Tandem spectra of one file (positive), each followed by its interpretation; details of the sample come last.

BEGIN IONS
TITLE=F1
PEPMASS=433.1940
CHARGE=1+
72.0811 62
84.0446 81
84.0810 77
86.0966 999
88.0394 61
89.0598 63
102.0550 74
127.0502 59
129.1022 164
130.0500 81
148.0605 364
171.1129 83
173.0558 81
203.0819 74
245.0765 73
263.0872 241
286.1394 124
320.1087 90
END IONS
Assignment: Likely formula C17H28N4O9 ([M+H]+, ion C17H29N4O9+). Likely class: Polypeptides. Retention 0.5 min.
Peak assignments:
- 320.1087 C11H18N3O8+
- 286.1394 C12H20N3O5+
- 263.0872 C9H15N2O7+
- 245.0765 C9H13N2O6+
- 203.0819 C11H11N2O2+
- 173.0558 C6H9N2O4+
- 171.1129 C8H15N2O2+
- 148.0605 C5H10NO4+
- 130.0500 C5H8NO3+
- 129.1022 C6H13N2O+
- 127.0502 C5H7N2O2+
- 102.0550 C4H8NO2+
- 89.0598 C4H9O2+
- 88.0394 C3H6NO2+
- 86.0966 C5H12N+
- 84.0810 C5H10N+
- 84.0446 C4H6NO+
- 72.0811 C4H10N+
Candidates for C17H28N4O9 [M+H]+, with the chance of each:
- CCC(C)C(N)C(=O)NCC(=O)NC(CC(=O)O)C(=O)NC(CCC(=O)O)C(=O)O (in silico) (12%)
- something else (88%)

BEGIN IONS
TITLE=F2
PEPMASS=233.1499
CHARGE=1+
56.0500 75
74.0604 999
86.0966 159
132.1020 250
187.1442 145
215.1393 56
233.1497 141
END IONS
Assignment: Composition C10H21N2O4+; not identified further. Retention 0.7 min.
Peak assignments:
- 233.1497 C10H21N2O4+ (precursor)
- 215.1393 C10H19N2O3+ loss of H2O
- 187.1442 C9H19N2O2+ loss of CH2O2
- 132.1020 C6H14NO2+
- 86.0966 C5H12N+
- 74.0604 C3H8NO+
- 56.0500 C3H6N+

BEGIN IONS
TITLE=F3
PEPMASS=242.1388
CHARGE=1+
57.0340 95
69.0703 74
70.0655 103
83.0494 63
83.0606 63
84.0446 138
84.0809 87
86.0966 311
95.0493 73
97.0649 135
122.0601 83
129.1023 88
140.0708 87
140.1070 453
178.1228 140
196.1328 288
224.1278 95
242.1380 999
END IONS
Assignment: Composition C12H20NO4+; not identified further. Retention 0.5 min.
Peak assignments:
- 242.1380 C12H20NO4+ (precursor)
- 224.1278 C12H18NO3+ loss of H2O
- 196.1328 C11H18NO2+ loss of CH2O2
- 178.1228 C11H16NO+ loss of CH2O2 + H2O
- 140.1070 C8H14NO+
- 140.0708 C7H10NO2+
- 122.0601 C7H8NO+
- 97.0649 C6H9O+
- 95.0493 C6H7O+
- 86.0966 C5H12N+
- 84.0809 C5H10N+
- 84.0446 C4H6NO+
- 83.0494 C5H7O+
- 70.0655 C4H8N+
- 69.0703 C5H9+
- 57.0340 C3H5O+

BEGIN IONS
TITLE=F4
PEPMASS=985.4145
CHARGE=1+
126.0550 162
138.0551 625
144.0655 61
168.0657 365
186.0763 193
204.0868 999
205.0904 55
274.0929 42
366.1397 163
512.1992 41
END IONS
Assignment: No confident match or formula. Retention 0.4 min.

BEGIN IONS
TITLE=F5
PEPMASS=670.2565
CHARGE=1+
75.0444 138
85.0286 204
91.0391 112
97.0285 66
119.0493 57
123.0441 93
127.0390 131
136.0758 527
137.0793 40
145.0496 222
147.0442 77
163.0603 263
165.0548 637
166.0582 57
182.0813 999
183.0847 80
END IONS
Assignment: Composition C27H44NO18+; not identified further. Retention 0.4 min.
Peak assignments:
- 182.0813 C9H12NO3+
- 165.0548 C9H9O3+
- 163.0603 C6H11O5+
- 147.0442 C9H7O2+
- 145.0496 C6H9O4+
- 136.0758 C8H10NO+
- 127.0390 C6H7O3+
- 123.0441 C7H7O2+
- 119.0493 C8H7O+
- 97.0285 C5H5O2+
- 91.0391 C3H7O3+
- 85.0286 C4H5O2+
- 75.0444 C3H7O2+

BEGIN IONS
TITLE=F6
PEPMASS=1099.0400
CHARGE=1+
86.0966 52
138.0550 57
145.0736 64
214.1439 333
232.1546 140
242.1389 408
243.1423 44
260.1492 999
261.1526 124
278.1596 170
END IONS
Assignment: No annotation. Retention 0.5 min.

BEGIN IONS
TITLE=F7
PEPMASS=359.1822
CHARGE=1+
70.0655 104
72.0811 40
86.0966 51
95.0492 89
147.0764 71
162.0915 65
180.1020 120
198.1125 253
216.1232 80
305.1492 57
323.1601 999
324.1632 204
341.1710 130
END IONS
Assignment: Likely formula C16H26N2O7 ([M+H]+, ion C16H27N2O7+). Retention 0.5 min.
Peak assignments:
- 341.1710 C16H25N2O6+ loss of H2O
- 323.1601 C16H23N2O5+ loss of 2 H2O
- 305.1492 C16H21N2O4+ loss of 3 H2O
- 216.1232 C10H18NO4+
- 198.1125 C10H16NO3+
- 180.1020 C10H14NO2+
- 162.0915 C10H12NO+
- 147.0764 C5H11N2O3+
- 95.0492 C6H7O+
- 86.0966 C5H12N+
- 72.0811 C4H10N+
- 70.0655 C4H8N+

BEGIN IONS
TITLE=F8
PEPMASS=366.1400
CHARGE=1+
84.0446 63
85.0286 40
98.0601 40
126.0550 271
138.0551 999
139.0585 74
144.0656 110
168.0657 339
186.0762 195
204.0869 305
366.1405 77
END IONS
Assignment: Composition C14H24NO10+; not identified further. Retention 0.4 min.
Peak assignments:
- 366.1405 C14H24NO10+ (precursor)
- 204.0869 C8H14NO5+
- 186.0762 C8H12NO4+
- 168.0657 C8H10NO3+
- 144.0656 C6H10NO3+
- 138.0551 C7H8NO2+
- 126.0550 C6H8NO2+
- 98.0601 C5H8NO+
- 85.0286 C4H5O2+
- 84.0446 C4H6NO+

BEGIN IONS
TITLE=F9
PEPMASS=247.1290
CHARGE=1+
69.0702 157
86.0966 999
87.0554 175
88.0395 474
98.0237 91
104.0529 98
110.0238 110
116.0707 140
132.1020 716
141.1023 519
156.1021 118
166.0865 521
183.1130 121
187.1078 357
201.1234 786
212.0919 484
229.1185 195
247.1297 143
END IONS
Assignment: C10H18N2O5, seen as [M+H]+. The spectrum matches aspartylleucine, CC(C)CC(NC(=O)C(N)CC(=O)O)C(=O)O (MSI level 2). Stereochemistry is not determined. Retention 0.6 min.
Peak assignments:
- 247.1297 C10H19N2O5+ (precursor)
- 229.1185 C10H17N2O4+ loss of H2O
- 212.0919 C10H14NO4+ loss of H2O + NH3
- 201.1234 C9H17N2O3+ loss of CH2O2
- 187.1078 C8H15N2O3+ loss of C2H4O2
- 183.1130 C9H15N2O2+ loss of CH2O2 + H2O
- 166.0865 C9H12NO2+ loss of CH7NO3
- 156.1021 C8H14NO2+ loss of C2H5NO3
- 141.1023 C7H13N2O+
- 132.1020 C6H14NO2+
- 116.0707 C5H10NO2+
- 110.0238 C5H4NO2+
- 98.0237 C4H4NO2+
- 88.0395 C3H6NO2+
- 87.0554 C3H7N2O+
- 86.0966 C5H12N+
- 69.0702 C5H9+

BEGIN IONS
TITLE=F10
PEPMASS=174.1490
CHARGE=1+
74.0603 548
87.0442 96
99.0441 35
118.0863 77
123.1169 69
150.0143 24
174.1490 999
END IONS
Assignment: Level 3: C9H19NO2 | [M+H]+ | ON1C(C)(C)CC(O)CC1(C)C or isomer. Retention 0.6 min.
Peak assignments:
- 174.1490 C9H20NO2+ (precursor)
- 118.0863 C5H12NO2+ loss of C4H8
- 74.0603 C3H8NO+

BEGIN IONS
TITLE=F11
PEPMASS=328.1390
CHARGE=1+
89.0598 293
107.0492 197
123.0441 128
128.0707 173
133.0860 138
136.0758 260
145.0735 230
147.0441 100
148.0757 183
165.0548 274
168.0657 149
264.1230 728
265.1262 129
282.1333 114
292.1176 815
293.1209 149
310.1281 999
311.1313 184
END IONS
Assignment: Likely formula C15H21NO7 ([M+H]+, ion C15H22NO7+). Retention 0.4 min.
Peak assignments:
- 310.1281 C15H20NO6+ loss of H2O
- 292.1176 C15H18NO5+ loss of 2 H2O
- 282.1333 C14H20NO5+ loss of CH2O2
- 264.1230 C14H18NO4+ loss of CH2O2 + H2O
- 168.0657 C8H10NO3+
- 165.0548 C9H9O3+
- 148.0757 C9H10NO+
- 147.0441 C9H7O2+
- 136.0758 C8H10NO+
- 133.0860 C6H13O3+
- 128.0707 C6H10NO2+
- 123.0441 C7H7O2+
- 107.0492 C7H7O+
- 89.0598 C4H9O2+
Candidates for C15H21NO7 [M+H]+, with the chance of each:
- CC1OC(O)(CNC(Cc2ccc(O)cc2)C(=O)O)C(O)C1O (in silico) (10%)
- CC1OC(NC(Cc2ccc(O)cc2)C(=O)O)C(O)C(O)C1O (5%)
- O=C(O)C(Cc1ccc(O)cc1)NCC1(O)OCCC(O)C1O (in silico) (3%)
- something else (82%)

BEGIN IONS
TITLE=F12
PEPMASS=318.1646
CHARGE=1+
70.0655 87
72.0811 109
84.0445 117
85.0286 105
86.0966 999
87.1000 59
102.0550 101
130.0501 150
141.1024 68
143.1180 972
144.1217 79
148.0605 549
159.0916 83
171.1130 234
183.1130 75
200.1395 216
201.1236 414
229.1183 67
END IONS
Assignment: Likely formula C13H23N3O6 ([M+H]+, ion C13H24N3O6+). Retention 0.6 min.
Peak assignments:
- 229.1183 C10H17N2O4+ loss of C3H7NO2
- 201.1236 C9H17N2O3+
- 200.1395 C9H18N3O2+
- 183.1130 C9H15N2O2+
- 171.1130 C8H15N2O2+
- 159.0916 C10H11N2+
- 148.0605 C5H10NO4+
- 143.1180 C7H15N2O+
- 141.1024 C7H13N2O+
- 130.0501 C5H8NO3+
- 102.0550 C4H8NO2+
- 86.0966 C5H12N+
- 85.0286 C4H5O2+
- 84.0445 C4H6NO+
- 72.0811 C4H10N+
- 70.0655 C4H8N+

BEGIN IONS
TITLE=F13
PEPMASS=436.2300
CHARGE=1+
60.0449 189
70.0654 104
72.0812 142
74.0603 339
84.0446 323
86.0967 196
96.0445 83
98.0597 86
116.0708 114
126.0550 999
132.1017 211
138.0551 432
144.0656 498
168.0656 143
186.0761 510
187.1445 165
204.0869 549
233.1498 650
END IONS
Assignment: Likely formula C18H33N3O9 ([M+H]+, ion C18H34N3O9+). Retention 0.7 min.
Peak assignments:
- 233.1498 C10H21N2O4+
- 204.0869 C8H14NO5+
- 187.1445 C9H19N2O2+
- 186.0761 C8H12NO4+
- 168.0656 C8H10NO3+
- 144.0656 C6H10NO3+
- 138.0551 C7H8NO2+
- 132.1017 C6H14NO2+
- 126.0550 C6H8NO2+
- 116.0708 C5H10NO2+
- 98.0597 C5H8NO+
- 96.0445 C5H6NO+
- 86.0967 C5H12N+
- 84.0446 C4H6NO+
- 74.0603 C3H8NO+
- 72.0812 C4H10N+
- 70.0654 C4H8N+
- 60.0449 C2H6NO+
Candidates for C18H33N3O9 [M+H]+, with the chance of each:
- CC(=O)NC1C(OC(C)C(N)C(=O)NC(CC(C)C)C(=O)O)OC(CO)C(O)C1O (in silico) (10%)
- CCC(C)C(NC(=O)C(N)C(C)OC1OC(CO)C(O)C(O)C1NC(C)=O)C(=O)O (in silico) (6%)
- something else (84%)

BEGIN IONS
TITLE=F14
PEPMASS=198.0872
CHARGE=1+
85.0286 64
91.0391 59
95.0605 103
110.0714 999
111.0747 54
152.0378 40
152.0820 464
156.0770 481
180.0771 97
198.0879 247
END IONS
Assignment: Neutral formula C8H11N3O3 ([M+H]+); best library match N-Acetylhistidine, SMILES CC(=O)NC(Cc1cnc[nH]1)C(=O)O. Retention 0.3 min.
Peak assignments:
- 198.0879 C8H12N3O3+ (precursor)
- 180.0771 C8H10N3O2+ loss of H2O
- 156.0770 C6H10N3O2+ loss of C2H2O
- 152.0820 C7H10N3O+ loss of CH2O2
- 110.0714 C5H8N3+ histidine immonium
- 95.0605 C5H7N2+

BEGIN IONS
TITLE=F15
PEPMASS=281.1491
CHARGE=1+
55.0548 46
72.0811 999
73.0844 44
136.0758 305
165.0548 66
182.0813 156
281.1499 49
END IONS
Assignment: Val-Tyr, C14H20N2O4, [M+H]+, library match (level 2). SMILES CC(C)C(N)C(=O)NC(Cc1ccc(O)cc1)C(=O)O No standard was run, so an isomer is possible. Retention 0.6 min.
Peak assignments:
- 281.1499 C14H21N2O4+ (precursor)
- 182.0813 C9H12NO3+ from *NC(Cc1ccc(O)cc1)C(=O)O
- 165.0548 C9H9O3+ from *C(Cc1ccc(O)cc1)C(=O)O
- 136.0758 C8H10NO+ tyrosine immonium
- 72.0811 C4H10N+ valine immonium
- 55.0548 C4H7+

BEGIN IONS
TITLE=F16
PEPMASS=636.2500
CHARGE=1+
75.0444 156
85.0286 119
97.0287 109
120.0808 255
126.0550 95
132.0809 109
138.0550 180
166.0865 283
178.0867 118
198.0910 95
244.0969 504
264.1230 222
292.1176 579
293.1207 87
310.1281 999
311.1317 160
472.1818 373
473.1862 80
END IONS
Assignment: Likely formula C27H41NO16 ([M+H]+, ion C27H42NO16+). Retention 0.5 min.
Peak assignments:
- 472.1818 C21H30NO11+
- 310.1281 C15H20NO6+
- 292.1176 C15H18NO5+
- 264.1230 C14H18NO4+
- 244.0969 C14H14NO3+
- 198.0910 C13H12NO+
- 178.0867 C10H12NO2+
- 166.0865 C9H12NO2+
- 138.0550 C7H8NO2+
- 132.0809 C9H10N+
- 126.0550 C6H8NO2+
- 120.0808 C8H10N+
- 97.0287 C5H5O2+
- 85.0286 C4H5O2+
- 75.0444 C3H7O2+

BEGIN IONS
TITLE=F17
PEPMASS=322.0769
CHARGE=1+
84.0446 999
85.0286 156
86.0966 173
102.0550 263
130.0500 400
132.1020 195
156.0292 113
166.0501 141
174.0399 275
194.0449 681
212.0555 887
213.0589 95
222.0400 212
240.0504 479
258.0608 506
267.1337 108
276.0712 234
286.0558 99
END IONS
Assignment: Composition C11H16NO10+; not identified further. Likely class: Carboxylic acids and derivatives. Retention 0.4 min.
Peak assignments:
- 286.0558 C11H12NO8+ loss of 2 H2O
- 276.0712 C10H14NO8+ loss of CH2O2
- 258.0608 C10H12NO7+ loss of CH2O2 + H2O
- 240.0504 C10H10NO6+ loss of CH6O4
- 222.0400 C10H8NO5+
- 212.0555 C9H10NO5+
- 194.0449 C9H8NO4+
- 174.0399 C6H8NO5+
- 166.0501 C8H8NO3+
- 156.0292 C6H6NO4+
- 130.0500 C5H8NO3+
- 102.0550 C4H8NO2+
- 86.0966 C5H12N+
- 85.0286 C4H5O2+
- 84.0446 C4H6NO+

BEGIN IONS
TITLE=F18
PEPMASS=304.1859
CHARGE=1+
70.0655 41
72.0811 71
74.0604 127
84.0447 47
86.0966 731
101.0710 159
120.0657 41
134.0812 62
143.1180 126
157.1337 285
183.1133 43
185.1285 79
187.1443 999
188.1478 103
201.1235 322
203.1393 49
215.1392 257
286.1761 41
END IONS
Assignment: Likely formula C13H25N3O5 ([M+H]+, ion C13H26N3O5+). Likely class: Polypeptides. Retention 0.6 min.
Peak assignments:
- 286.1761 C13H24N3O4+ loss of H2O
- 215.1392 C10H19N2O3+ loss of C3H7NO2
- 203.1393 C9H19N2O3+
- 201.1235 C9H17N2O3+
- 187.1443 C9H19N2O2+
- 185.1285 C9H17N2O2+
- 183.1133 C9H15N2O2+
- 157.1337 C8H17N2O+
- 143.1180 C7H15N2O+
- 134.0812 C5H12NO3+
- 120.0657 C4H10NO3+
- 101.0710 C4H9N2O+
- 86.0966 C5H12N+
- 84.0447 C4H6NO+
- 74.0604 C3H8NO+
- 72.0811 C4H10N+
- 70.0655 C4H8N+
Candidates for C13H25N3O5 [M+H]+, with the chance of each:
- Leu-Ala-Thr, CC(C)CC(N)C(=O)NC(C)C(=O)NC(C(=O)O)C(C)O (11%)
- something else (89%)

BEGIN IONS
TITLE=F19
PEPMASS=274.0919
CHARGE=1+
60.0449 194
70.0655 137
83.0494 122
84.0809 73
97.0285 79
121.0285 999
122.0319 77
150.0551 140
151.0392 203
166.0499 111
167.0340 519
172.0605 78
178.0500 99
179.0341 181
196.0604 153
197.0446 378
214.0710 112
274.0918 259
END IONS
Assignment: Composition C11H16NO7+; not identified further. Retention 0.3 min.
Peak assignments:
- 274.0918 C11H16NO7+ (precursor)
- 214.0710 C9H12NO5+ loss of C2H4O2
- 197.0446 C9H9O5+ loss of C2H7NO2
- 196.0604 C9H10NO4+ loss of C2H6O3
- 179.0341 C9H7O4+ loss of C2H9NO3
- 178.0500 C9H8NO3+ loss of C2H8O4
- 172.0605 C7H10NO4+
- 167.0340 C8H7O4+
- 166.0499 C8H8NO3+
- 151.0392 C8H7O3+
- 150.0551 C8H8NO2+
- 121.0285 C7H5O2+
- 97.0285 C5H5O2+
- 84.0809 C5H10N+
- 83.0494 C5H7O+
- 70.0655 C4H8N+
- 60.0449 C2H6NO+

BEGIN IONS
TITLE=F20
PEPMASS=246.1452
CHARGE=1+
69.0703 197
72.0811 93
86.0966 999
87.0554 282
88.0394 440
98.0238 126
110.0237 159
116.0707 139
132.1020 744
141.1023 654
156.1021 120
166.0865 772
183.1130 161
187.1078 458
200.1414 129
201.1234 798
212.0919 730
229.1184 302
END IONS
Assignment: Likely formula C10H19N3O4 ([M+H]+, ion C10H20N3O4+). Likely class: Carboxylic acids and derivatives. Retention 0.6 min.
Peak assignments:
- 229.1184 C10H17N2O4+ loss of NH3
- 201.1234 C9H17N2O3+ loss of CH3NO
- 187.1078 C8H15N2O3+ loss of C2H5NO
- 183.1130 C9H15N2O2+ loss of CH5NO2
- 166.0865 C9H12NO2+ loss of CH8N2O2
- 156.1021 C8H14NO2+ loss of C2H6N2O2
- 141.1023 C7H13N2O+
- 132.1020 C6H14NO2+
- 116.0707 C5H10NO2+
- 110.0237 C5H4NO2+
- 98.0238 C4H4NO2+
- 88.0394 C3H6NO2+
- 87.0554 C3H7N2O+
- 86.0966 C5H12N+
- 72.0811 C4H10N+
- 69.0703 C5H9+
Candidates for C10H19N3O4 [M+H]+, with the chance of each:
- Asparaginyl-Isoleucine, CCC(C)C(NC(=O)C(N)CC(N)=O)C(=O)O (7%)
- Asn-Leu, CC(C)CC(NC(=O)C(N)CC(N)=O)C(=O)O (5%)
- something else (88%)

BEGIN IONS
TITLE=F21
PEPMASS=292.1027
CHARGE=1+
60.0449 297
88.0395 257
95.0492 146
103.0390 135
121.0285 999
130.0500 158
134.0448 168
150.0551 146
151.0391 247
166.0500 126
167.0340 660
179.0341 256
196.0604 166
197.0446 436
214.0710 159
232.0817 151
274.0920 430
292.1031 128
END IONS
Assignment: Composition C11H18NO8+; not identified further. Retention 0.3 min.
Peak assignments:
- 292.1031 C11H18NO8+ (precursor)
- 274.0920 C11H16NO7+ loss of H2O
- 232.0817 C9H14NO6+ loss of C2H4O2
- 214.0710 C9H12NO5+ loss of C2H6O3
- 197.0446 C9H9O5+ loss of C2H9NO3
- 196.0604 C9H10NO4+ loss of C2H8O4
- 179.0341 C9H7O4+
- 167.0340 C8H7O4+
- 166.0500 C8H8NO3+
- 151.0391 C8H7O3+
- 150.0551 C8H8NO2+
- 134.0448 C4H8NO4+
- 130.0500 C5H8NO3+
- 121.0285 C7H5O2+
- 103.0390 C4H7O3+
- 95.0492 C6H7O+
- 88.0395 C3H6NO2+
- 60.0449 C2H6NO+

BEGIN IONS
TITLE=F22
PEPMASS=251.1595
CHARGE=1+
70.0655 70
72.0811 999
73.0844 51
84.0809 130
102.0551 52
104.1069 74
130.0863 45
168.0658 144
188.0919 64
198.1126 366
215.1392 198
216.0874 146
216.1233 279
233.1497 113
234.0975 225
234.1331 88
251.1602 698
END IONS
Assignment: Likely formula C10H22N2O5 ([M+H]+, ion C10H23N2O5+). Retention 0.2 min.
Peak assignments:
- 251.1602 C10H23N2O5+ (precursor)
- 234.1331 C10H20NO5+ loss of NH3
- 233.1497 C10H21N2O4+ loss of H2O
- 216.1233 C10H18NO4+ loss of H2O + NH3
- 215.1392 C10H19N2O3+ loss of 2 H2O
- 198.1126 C10H16NO3+ loss of 2 H2O + NH3
- 188.0919 C8H14NO4+ loss of C2H9NO
- 130.0863 C6H12NO2+
- 104.1069 C5H14NO+
- 102.0551 C4H8NO2+
- 84.0809 C5H10N+
- 72.0811 C4H10N+
- 70.0655 C4H8N+

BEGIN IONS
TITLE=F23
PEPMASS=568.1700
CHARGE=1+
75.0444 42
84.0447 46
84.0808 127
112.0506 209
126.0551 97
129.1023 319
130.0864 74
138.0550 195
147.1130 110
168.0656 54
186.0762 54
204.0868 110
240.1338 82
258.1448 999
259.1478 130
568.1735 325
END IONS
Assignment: No annotation. Retention 0.3 min.

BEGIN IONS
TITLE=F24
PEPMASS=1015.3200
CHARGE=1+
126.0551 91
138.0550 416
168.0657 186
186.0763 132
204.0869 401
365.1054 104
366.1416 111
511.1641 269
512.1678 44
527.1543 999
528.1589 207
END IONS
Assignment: Unknown. Retention 0.3 min.

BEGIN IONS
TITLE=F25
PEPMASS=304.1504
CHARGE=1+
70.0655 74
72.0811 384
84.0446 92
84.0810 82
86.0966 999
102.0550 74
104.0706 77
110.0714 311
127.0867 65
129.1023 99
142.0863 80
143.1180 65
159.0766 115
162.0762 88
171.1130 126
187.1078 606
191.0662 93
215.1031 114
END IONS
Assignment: Likely formula C12H21N3O6 ([M+H]+, ion C12H22N3O6+). Retention 0.4 min.
Peak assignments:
- 215.1031 C9H15N2O4+ loss of C3H7NO2
- 191.0662 C6H11N2O5+
- 187.1078 C8H15N2O3+
- 171.1130 C8H15N2O2+
- 162.0762 C6H12NO4+
- 159.0766 C6H11N2O3+
- 143.1180 C7H15N2O+
- 142.0863 C7H12NO2+
- 129.1023 C6H13N2O+
- 127.0867 C6H11N2O+
- 110.0714 C5H8N3+
- 104.0706 C4H10NO2+
- 102.0550 C4H8NO2+
- 86.0966 C5H12N+
- 84.0810 C5H10N+
- 84.0446 C4H6NO+
- 72.0811 C4H10N+
- 70.0655 C4H8N+

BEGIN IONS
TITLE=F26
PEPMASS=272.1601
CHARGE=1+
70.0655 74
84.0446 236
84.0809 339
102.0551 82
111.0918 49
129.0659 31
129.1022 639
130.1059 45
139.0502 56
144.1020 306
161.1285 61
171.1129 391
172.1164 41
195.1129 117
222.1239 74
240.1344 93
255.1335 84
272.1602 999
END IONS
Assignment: Ion C12H22N3O4+; neutral C12H21N3O4, RDBE 4; structure open. Retention 0.4 min.
Peak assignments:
- 272.1602 C12H22N3O4+ (precursor)
- 255.1335 C12H19N2O4+ loss of NH3
- 240.1344 C11H18N3O3+ loss of CH4O
- 222.1239 C11H16N3O2+ loss of CH6O2
- 195.1129 C10H15N2O2+ loss of C2H7NO2
- 171.1129 C8H15N2O2+
- 161.1285 C7H17N2O2+
- 144.1020 C7H14NO2+
- 139.0502 C6H7N2O2+
- 129.1022 C6H13N2O+
- 129.0659 C5H9N2O2+
- 111.0918 C6H11N2+
- 102.0551 C4H8NO2+
- 84.0809 C5H10N+
- 84.0446 C4H6NO+
- 70.0655 C4H8N+

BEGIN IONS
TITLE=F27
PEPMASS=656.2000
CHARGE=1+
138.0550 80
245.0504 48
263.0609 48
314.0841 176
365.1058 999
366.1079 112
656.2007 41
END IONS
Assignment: [M+Na]+ of C23H39NO19: Glycan 3'-Sialyllactose, CC(=O)NC1C(O)CC(OC2C(O)C(CO)OC(OC3C(CO)OC(O)C(O)C3O)C2O)(C(=O)O)OC1C(O)C(O)CO, or an isomer much like it. Retention 0.3 min.
Peak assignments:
- 656.2007 C23H39NNaO19+ (precursor)
- 314.0841 C11H17NNaO8+
- 263.0609 C6H15O11+
- 245.0504 C6H13O10+
- 138.0550 C7H8NO2+
Candidates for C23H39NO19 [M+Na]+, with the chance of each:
- Glycan 3'-Sialyllactose, CC(=O)NC1C(O)CC(OC2C(O)C(CO)OC(OC3C(CO)OC(O)C(O)C3O)C2O)(C(=O)O)OC1C(O)C(O)CO (5%)
- CC(=O)NC1C(O)CC(OCC2OC(OC(C(O)CO)C(O)C(O)C=O)C(O)C(O)C2O)(C(=O)O)OC1C(O)C(O)CO (5%)
- CC(=O)NC1C(O)CC(OC2C(CO)OC(OC3C(CO)OC(O)C(O)C3O)C(O)C2O)(C(=O)O)OC1C(O)C(O)CO (4%)
- CC(=O)NC1C(O)CC(OC2C(O)C(CO)OC(OCC3OC(O)C(O)C(O)C3O)C2O)(C(=O)O)OC1C(O)C(O)CO (3%)
- something else (83%)

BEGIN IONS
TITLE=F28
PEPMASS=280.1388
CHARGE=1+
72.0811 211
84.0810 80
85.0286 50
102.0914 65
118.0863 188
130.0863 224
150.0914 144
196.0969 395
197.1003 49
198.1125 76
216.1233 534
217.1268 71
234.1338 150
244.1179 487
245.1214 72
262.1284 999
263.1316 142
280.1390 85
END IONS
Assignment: Level 3: related to the [M+H]+ ion of a known compound, CC(C)(C)C(N)C(=O)OCC(=O)C(O)C(O)C(O)CO, with -CH2 (-14.0157 Da). So [M+H]+ of C11H21NO7. The formula is firmer than the structure. Retention 0.4 min.
Peak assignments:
- 280.1390 C11H22NO7+ (precursor)
- 262.1284 C11H20NO6+ loss of H2O
- 244.1179 C11H18NO5+ loss of 2 H2O
- 234.1338 C10H20NO5+ loss of CH2O2
- 216.1233 C10H18NO4+ loss of CH2O2 + H2O
- 198.1125 C10H16NO3+ loss of CH6O4
- 196.0969 C10H14NO3+ loss of CH8O4
- 150.0914 C9H12NO+
- 130.0863 C6H12NO2+
- 118.0863 C5H12NO2+
- 102.0914 C5H12NO+
- 85.0286 C4H5O2+
- 84.0810 C5H10N+
- 72.0811 C4H10N+

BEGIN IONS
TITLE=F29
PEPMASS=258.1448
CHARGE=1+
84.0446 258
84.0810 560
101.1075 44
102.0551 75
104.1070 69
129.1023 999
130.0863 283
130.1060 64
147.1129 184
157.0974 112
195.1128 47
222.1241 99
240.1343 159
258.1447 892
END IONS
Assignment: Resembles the [M+H]+ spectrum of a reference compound (NC(CCCCNC(=O)CCC(N)C(=O)O)C(=O)O, m/z 276.1554); the precursor differs by -H2O. That gives C11H20N3O4+. Likely change: water lost: an anhydro form, or an in-source dehydration ion of the same compound. The formula is firmer than the structure. May be an in-source fragment of F23. Retention 0.3 min.
Peak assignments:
- 258.1447 C11H20N3O4+ (precursor)
- 240.1343 C11H18N3O3+ loss of H2O
- 195.1128 C10H15N2O2+ loss of CH5NO2
- 147.1129 C6H15N2O2+
- 130.0863 C6H12NO2+
- 129.1023 C6H13N2O+
- 102.0551 C4H8NO2+
- 101.1075 C5H13N2+
- 84.0810 C5H10N+
- 84.0446 C4H6NO+

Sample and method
Organism or sample type: Homo sapiens
Instrument: Q Exactive
Material: feces
Method: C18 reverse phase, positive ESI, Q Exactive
Time: day 8
Extract: ethanol-water (9:1)
